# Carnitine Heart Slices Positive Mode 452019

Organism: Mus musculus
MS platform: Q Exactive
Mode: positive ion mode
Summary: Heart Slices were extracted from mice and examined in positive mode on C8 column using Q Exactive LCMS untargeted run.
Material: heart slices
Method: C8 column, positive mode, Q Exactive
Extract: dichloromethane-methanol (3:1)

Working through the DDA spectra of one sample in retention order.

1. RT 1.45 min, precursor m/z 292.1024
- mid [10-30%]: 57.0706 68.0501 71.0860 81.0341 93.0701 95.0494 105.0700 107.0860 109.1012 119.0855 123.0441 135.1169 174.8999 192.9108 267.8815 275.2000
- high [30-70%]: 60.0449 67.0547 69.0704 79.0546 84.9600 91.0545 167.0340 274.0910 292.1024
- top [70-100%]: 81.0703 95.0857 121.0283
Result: The ion is C11H18NO8+. Confidence 0.99.
Assigned peaks: m/z 292.1024 precursor | m/z 167.0340 C8H7O4+ | m/z 123.0441 C7H7O2+ | m/z 121.0283 C7H5O2+ | m/z 119.0855 C9H11+ | m/z 109.1012 C8H13+ | m/z 107.0860 C8H11+ | m/z 105.0700 C8H9+ | m/z 95.0857 C7H11+ | m/z 95.0494 C6H7O+ | m/z 93.0701 C7H9+ | m/z 91.0545 C7H7+ | m/z 81.0703 C6H9+ | m/z 81.0341 C5H5O+ | m/z 79.0546 C6H7+ | m/z 71.0860 C5H11+ | m/z 69.0704 C5H9+ | m/z 68.0501 C4H6N+ | m/z 67.0547 C5H7+ | m/z 60.0449 C2H6NO+ | m/z 57.0706 C4H9+

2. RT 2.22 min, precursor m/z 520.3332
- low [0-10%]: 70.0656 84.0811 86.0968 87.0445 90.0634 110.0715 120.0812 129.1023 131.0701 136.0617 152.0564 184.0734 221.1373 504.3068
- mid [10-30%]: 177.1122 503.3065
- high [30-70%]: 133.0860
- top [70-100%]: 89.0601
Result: The ion is C22H50NO12+. Class: Organooxygen compounds. Confidence 0.98.
Assigned peaks: m/z 503.3065 C22H47O12+ | m/z 177.1122 C8H17O4+ | m/z 152.0564 C4H10NO5+ | m/z 133.0860 C6H13O3+ | m/z 89.0601 C4H9O2+ | m/z 87.0445 C4H7O2+

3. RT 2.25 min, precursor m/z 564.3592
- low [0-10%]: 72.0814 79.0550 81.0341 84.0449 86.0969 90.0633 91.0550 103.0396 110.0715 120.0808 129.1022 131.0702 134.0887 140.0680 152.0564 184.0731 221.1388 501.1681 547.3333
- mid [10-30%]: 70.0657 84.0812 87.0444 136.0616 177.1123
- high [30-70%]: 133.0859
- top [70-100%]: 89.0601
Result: The ion is C24H54NO13+. Class: Organooxygen compounds. Confidence 0.99.
Assigned peaks: m/z 547.3333 C24H51O13+ | m/z 177.1123 C8H17O4+ | m/z 133.0859 C6H13O3+ | m/z 89.0601 C4H9O2+ | m/z 87.0444 C4H7O2+ | m/z 81.0341 C5H5O+

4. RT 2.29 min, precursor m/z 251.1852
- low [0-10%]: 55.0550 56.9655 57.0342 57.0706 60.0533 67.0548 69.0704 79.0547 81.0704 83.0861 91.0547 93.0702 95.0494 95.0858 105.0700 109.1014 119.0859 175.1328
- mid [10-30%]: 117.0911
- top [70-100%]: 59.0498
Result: Likely formula C12H26O5 ([M+H]+, ion C12H27O5+). Class: Organooxygen compounds. Confidence 0.96.
Assigned peaks: m/z 117.0911 C6H13O2+ | m/z 95.0858 C7H11+ | m/z 81.0704 C6H9+ | m/z 67.0548 C5H7+ | m/z 59.0498 C3H7O+ | m/z 57.0342 C3H5O+
Candidates for C12H26O5 [M+H]+, with the chance of each: Tetrapropylene glycol, CC(O)COC(C)COC(C)COC(C)CO: 48% | CC(O)COCC(C)OC(C)COCC(C)O: 5% | 1-[2-[2-(2-hydroxypropoxy)propoxy]propoxy]propan-2-ol, CC(O)COCC(C)OCC(C)OCC(C)O: 4% | CC(O)COC(C)COCC(C)OCC(C)O: 4% | not listed: 39%

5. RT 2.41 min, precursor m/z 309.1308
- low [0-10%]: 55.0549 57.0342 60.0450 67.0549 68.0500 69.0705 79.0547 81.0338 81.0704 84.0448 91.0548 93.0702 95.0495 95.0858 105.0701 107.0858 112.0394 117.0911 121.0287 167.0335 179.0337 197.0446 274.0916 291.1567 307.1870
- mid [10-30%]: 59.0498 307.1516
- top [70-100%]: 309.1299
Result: The ion is C14H22NaO6+. Another ion of the same compound would help confirm this. Confidence 0.91.
Assigned peaks: m/z 309.1299 precursor | m/z 197.0446 C9H9O5+ | m/z 167.0335 C8H7O4+ | m/z 121.0287 C7H5O2+ | m/z 117.0911 C6H13O2+ | m/z 107.0858 C8H11+ | m/z 105.0701 C8H9+ | m/z 95.0858 C7H11+ | m/z 95.0495 C6H7O+ | m/z 93.0702 C7H9+ | m/z 91.0548 C7H7+ | m/z 81.0704 C6H9+ | m/z 81.0338 C5H5O+ | m/z 79.0547 C6H7+ | m/z 69.0705 C5H9+ | m/z 67.0549 C5H7+ | m/z 59.0498 C3H7O+ | m/z 57.0342 C3H5O+ | m/z 55.0549 C4H7+

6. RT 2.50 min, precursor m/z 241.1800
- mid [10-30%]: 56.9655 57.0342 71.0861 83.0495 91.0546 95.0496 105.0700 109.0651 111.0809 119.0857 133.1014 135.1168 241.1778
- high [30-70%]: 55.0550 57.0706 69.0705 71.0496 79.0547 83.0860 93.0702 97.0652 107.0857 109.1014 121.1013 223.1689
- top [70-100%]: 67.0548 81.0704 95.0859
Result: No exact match. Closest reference: FA 18:3;O ([M+H]+ 295.2268), shifted by -54.0470 (-C4H6). Likely C14H24O3, observed as [M+H]+. The scaffold is a hypothesis.
Assigned peaks: m/z 241.1778 precursor | m/z 223.1689 C14H23O2+ | m/z 135.1168 C10H15+ | m/z 121.1013 C9H13+ | m/z 119.0857 C9H11+ | m/z 111.0809 C7H11O+ | m/z 109.1014 C8H13+ | m/z 109.0651 C7H9O+ | m/z 107.0857 C8H11+ | m/z 105.0700 C8H9+ | m/z 97.0652 C6H9O+ | m/z 95.0859 C7H11+ | m/z 95.0496 C6H7O+ | m/z 93.0702 C7H9+ | m/z 91.0546 C7H7+ | m/z 83.0860 C6H11+ | m/z 83.0495 C5H7O+ | m/z 81.0704 C6H9+ | m/z 79.0547 C6H7+ | m/z 71.0861 C5H11+ | m/z 71.0496 C4H7O+ | m/z 69.0705 C5H9+ | m/z 67.0548 C5H7+ | m/z 57.0706 C4H9+ | m/z 57.0342 C3H5O+ | m/z 55.0550 C4H7+

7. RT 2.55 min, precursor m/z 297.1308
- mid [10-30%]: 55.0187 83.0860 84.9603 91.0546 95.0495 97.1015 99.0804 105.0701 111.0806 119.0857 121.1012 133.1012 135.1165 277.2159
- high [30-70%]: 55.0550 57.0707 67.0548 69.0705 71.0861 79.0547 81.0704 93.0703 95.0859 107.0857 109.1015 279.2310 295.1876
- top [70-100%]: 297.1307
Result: The ion is C13H22NaO6+. Another ion of the same compound would help confirm this. Confidence 0.94.
Assigned peaks: m/z 297.1307 precursor | m/z 135.1165 C10H15+ | m/z 133.1012 C10H13+ | m/z 121.1012 C9H13+ | m/z 119.0857 C9H11+ | m/z 111.0806 C7H11O+ | m/z 109.1015 C8H13+ | m/z 107.0857 C8H11+ | m/z 105.0701 C8H9+ | m/z 99.0804 C6H11O+ | m/z 97.1015 C7H13+ | m/z 95.0859 C7H11+ | m/z 95.0495 C6H7O+ | m/z 93.0703 C7H9+ | m/z 91.0546 C7H7+ | m/z 83.0860 C6H11+ | m/z 81.0704 C6H9+ | m/z 79.0547 C6H7+ | m/z 71.0861 C5H11+ | m/z 69.0705 C5H9+ | m/z 67.0548 C5H7+ | m/z 57.0707 C4H9+ | m/z 55.0550 C4H7+ | m/z 55.0187 C3H3O+

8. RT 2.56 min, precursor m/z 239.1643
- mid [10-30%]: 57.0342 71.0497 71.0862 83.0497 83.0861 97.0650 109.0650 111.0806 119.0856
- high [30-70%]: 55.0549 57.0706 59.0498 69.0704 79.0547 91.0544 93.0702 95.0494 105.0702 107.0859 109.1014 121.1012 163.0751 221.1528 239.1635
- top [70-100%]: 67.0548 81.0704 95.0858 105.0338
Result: The ion is C14H23O3+. Confidence 0.97.
Assigned peaks: m/z 239.1635 precursor | m/z 121.1012 C9H13+ | m/z 119.0856 C9H11+ | m/z 111.0806 C7H11O+ | m/z 109.1014 C8H13+ | m/z 109.0650 C7H9O+ | m/z 107.0859 C8H11+ | m/z 105.0702 C8H9+ | m/z 105.0338 C7H5O+ | m/z 97.0650 C6H9O+ | m/z 95.0858 C7H11+ | m/z 95.0494 C6H7O+ | m/z 93.0702 C7H9+ | m/z 91.0544 C7H7+ | m/z 83.0861 C6H11+ | m/z 83.0497 C5H7O+ | m/z 81.0704 C6H9+ | m/z 79.0547 C6H7+ | m/z 71.0862 C5H11+ | m/z 71.0497 C4H7O+ | m/z 69.0704 C5H9+ | m/z 67.0548 C5H7+ | m/z 59.0498 C3H7O+ | m/z 57.0706 C4H9+ | m/z 57.0342 C3H5O+ | m/z 55.0549 C4H7+

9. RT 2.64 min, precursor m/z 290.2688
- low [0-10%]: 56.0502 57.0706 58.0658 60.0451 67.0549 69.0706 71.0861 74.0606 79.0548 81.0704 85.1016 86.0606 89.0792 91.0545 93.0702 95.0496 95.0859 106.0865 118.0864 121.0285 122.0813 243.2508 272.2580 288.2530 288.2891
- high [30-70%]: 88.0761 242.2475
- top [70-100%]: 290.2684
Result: The ion is C16H36NO3+. Class: Organonitrogen compounds. Confidence 0.99.
Assigned peaks: m/z 290.2684 precursor | m/z 272.2580 C16H34NO2+ | m/z 242.2475 C15H32NO+ | m/z 122.0813 C4H12NO3+ | m/z 118.0864 C5H12NO2+ | m/z 106.0865 C4H12NO2+ | m/z 95.0859 C7H11+ | m/z 93.0702 C7H9+ | m/z 91.0545 C7H7+ | m/z 88.0761 C4H10NO+ | m/z 86.0606 C4H8NO+ | m/z 85.1016 C6H13+ | m/z 81.0704 C6H9+ | m/z 79.0548 C6H7+ | m/z 74.0606 C3H8NO+ | m/z 71.0861 C5H11+ | m/z 69.0706 C5H9+ | m/z 67.0549 C5H7+ | m/z 60.0451 C2H6NO+ | m/z 58.0658 C3H8N+ | m/z 57.0706 C4H9+ | m/z 56.0502 C3H6N+

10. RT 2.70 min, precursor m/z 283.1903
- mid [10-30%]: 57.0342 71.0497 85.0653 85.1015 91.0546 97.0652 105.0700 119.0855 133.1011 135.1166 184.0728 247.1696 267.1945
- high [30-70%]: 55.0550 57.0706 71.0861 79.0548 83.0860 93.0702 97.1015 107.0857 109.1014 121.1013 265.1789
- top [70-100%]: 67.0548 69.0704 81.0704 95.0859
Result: Formula only (level 4): C16H26O4, [M+H]+.
Assigned peaks: m/z 247.1696 C16H23O2+ | m/z 184.0728 C9H12O4+• | m/z 135.1166 C10H15+ | m/z 133.1011 C10H13+ | m/z 121.1013 C9H13+ | m/z 119.0855 C9H11+ | m/z 109.1014 C8H13+ | m/z 107.0857 C8H11+ | m/z 105.0700 C8H9+ | m/z 97.1015 C7H13+ | m/z 97.0652 C6H9O+ | m/z 95.0859 C7H11+ | m/z 93.0702 C7H9+ | m/z 91.0546 C7H7+ | m/z 85.1015 C6H13+ | m/z 85.0653 C5H9O+ | m/z 83.0860 C6H11+ | m/z 81.0704 C6H9+ | m/z 79.0548 C6H7+ | m/z 71.0861 C5H11+ | m/z 71.0497 C4H7O+ | m/z 69.0704 C5H9+ | m/z 67.0548 C5H7+ | m/z 57.0706 C4H9+ | m/z 57.0342 C3H5O+ | m/z 55.0550 C4H7+

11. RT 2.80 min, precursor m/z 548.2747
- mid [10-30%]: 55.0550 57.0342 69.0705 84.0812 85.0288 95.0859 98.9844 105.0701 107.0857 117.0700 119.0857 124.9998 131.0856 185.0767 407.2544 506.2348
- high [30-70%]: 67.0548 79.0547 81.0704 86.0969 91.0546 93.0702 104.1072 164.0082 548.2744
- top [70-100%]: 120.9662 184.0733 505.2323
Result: The ion is C27H44NNaO7P+. Class: Glycerophospholipids. Confidence 0.99.
Assigned peaks: m/z 548.2744 precursor | m/z 505.2323 C25H39NaO7P+ | m/z 164.0082 C2H8NNaO4P+ | m/z 131.0856 C10H11+ | m/z 119.0857 C9H11+ | m/z 117.0700 C9H9+ | m/z 107.0857 C8H11+ | m/z 105.0701 C8H9+ | m/z 104.1072 C5H14NO+ | m/z 95.0859 C7H11+ | m/z 93.0702 C7H9+ | m/z 91.0546 C7H7+ | m/z 86.0969 C5H12N+ | m/z 85.0288 C4H5O2+ | m/z 84.0812 C5H10N+ | m/z 81.0704 C6H9+ | m/z 79.0547 C6H7+ | m/z 69.0705 C5H9+ | m/z 67.0548 C5H7+ | m/z 57.0342 C3H5O+ | m/z 55.0550 C4H7+

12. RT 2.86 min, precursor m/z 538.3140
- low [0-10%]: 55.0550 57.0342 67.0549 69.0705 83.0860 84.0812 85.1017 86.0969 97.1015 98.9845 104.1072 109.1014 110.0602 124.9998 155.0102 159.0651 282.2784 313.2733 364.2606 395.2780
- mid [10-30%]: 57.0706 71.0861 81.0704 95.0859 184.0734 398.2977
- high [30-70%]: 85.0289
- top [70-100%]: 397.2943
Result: The ion is C25H49NO9P+. Class: Glycerophospholipids. Confidence 0.95.
Assigned peaks: m/z 397.2943 C23H41O5+ | m/z 364.2606 C18H39NO4P+ | m/z 313.2733 C19H37O3+ | m/z 184.0734 C5H15NO4P+ | m/z 159.0651 C7H11O4+ | m/z 124.9998 C2H6O4P+ | m/z 109.1014 C8H13+ | m/z 104.1072 C5H14NO+ | m/z 95.0859 C7H11+ | m/z 86.0969 C5H12N+ | m/z 85.1017 C6H13+ | m/z 85.0289 C4H5O2+ | m/z 83.0860 C6H11+ | m/z 81.0704 C6H9+ | m/z 71.0861 C5H11+ | m/z 69.0705 C5H9+ | m/z 67.0549 C5H7+ | m/z 57.0706 C4H9+ | m/z 57.0342 C3H5O+ | m/z 55.0550 C4H7+
